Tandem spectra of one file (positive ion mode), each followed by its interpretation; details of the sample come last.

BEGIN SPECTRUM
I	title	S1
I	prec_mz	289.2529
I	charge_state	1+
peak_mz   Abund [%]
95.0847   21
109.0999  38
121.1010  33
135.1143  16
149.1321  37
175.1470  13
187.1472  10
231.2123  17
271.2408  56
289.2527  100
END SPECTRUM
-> Ion formula C20H33O+; adduct and structure open. Eluted at 359 s.
Peak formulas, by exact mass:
  95.0847: C7H11+
  121.1010: C9H13+
  149.1321: C11H17+
  175.1470: C13H19+
  187.1472: C14H19+
  271.2408: C20H31+
  289.2527: C20H33O+ precursor

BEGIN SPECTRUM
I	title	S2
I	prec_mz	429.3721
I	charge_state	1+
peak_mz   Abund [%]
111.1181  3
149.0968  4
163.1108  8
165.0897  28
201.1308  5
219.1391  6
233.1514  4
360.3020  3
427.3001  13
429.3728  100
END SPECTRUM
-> Ion formula C29H49O2+; adduct and structure open. Eluted at 496 s.
Peak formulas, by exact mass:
  149.0968: C10H13O+
  163.1108: C11H15O+
  165.0897: C10H13O2+
  429.3728: C29H49O2+ precursor

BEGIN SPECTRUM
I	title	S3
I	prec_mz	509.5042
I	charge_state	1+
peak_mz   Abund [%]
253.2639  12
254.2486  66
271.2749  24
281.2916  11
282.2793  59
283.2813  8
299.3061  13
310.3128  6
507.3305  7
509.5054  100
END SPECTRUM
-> Likely formula C32H64N2O2 ([M+H]+, ion C32H65N2O2+). Class: Fatty Acyls. Eluted at 580 s.
Peak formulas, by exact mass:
  253.2639: C16H33N2+
  254.2486: C16H32NO+
  271.2749: C16H35N2O+
  282.2793: C18H36NO+
  299.3061: C18H39N2O+
  509.5054: C32H65N2O2+ precursor
Possible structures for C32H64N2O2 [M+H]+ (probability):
  N-[2-(tetradecanoylamino)ethyl]hexadecanamide, CCCCCCCCCCCCCCCC(=O)NCCNC(=O)CCCCCCCCCCCCC, p=0.50
  something else, p=0.50

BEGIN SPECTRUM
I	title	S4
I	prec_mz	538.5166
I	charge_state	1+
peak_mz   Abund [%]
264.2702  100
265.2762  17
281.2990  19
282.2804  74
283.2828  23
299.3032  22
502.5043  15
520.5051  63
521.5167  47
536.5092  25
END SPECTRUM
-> Level 3: Cer 18:1;O2/16:0 | C34H67NO3 | [M+H]+. Double-bond positions are not determined. Eluted at 595 s.
Peak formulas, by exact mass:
  282.2804: C18H36NO+
  520.5051: C34H66NO2+

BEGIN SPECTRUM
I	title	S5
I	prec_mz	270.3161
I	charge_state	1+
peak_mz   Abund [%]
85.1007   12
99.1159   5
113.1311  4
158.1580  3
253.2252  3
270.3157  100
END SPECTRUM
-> Ion formula C18H40N+; adduct and structure open. Class: Organonitrogen compounds. Eluted at 599 s.
Peak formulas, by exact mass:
  85.1007: C6H13+
  99.1159: C7H15+
  270.3157: C18H40N+ precursor

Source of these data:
Organism: Homo sapiens
Mass spectrometer: maXis impact HD
Study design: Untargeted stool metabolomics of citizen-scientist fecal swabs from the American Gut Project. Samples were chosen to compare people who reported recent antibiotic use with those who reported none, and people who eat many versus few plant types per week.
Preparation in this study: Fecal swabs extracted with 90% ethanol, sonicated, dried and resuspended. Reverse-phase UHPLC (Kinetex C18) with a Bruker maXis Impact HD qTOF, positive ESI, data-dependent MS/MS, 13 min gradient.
Material: stool (fecal swab)
Extract: 90% ethanol-water
Method: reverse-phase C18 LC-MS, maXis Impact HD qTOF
Title: American Gut Phase 1 - Metabolomics
Keywords: human, stool, fecal, metabolome
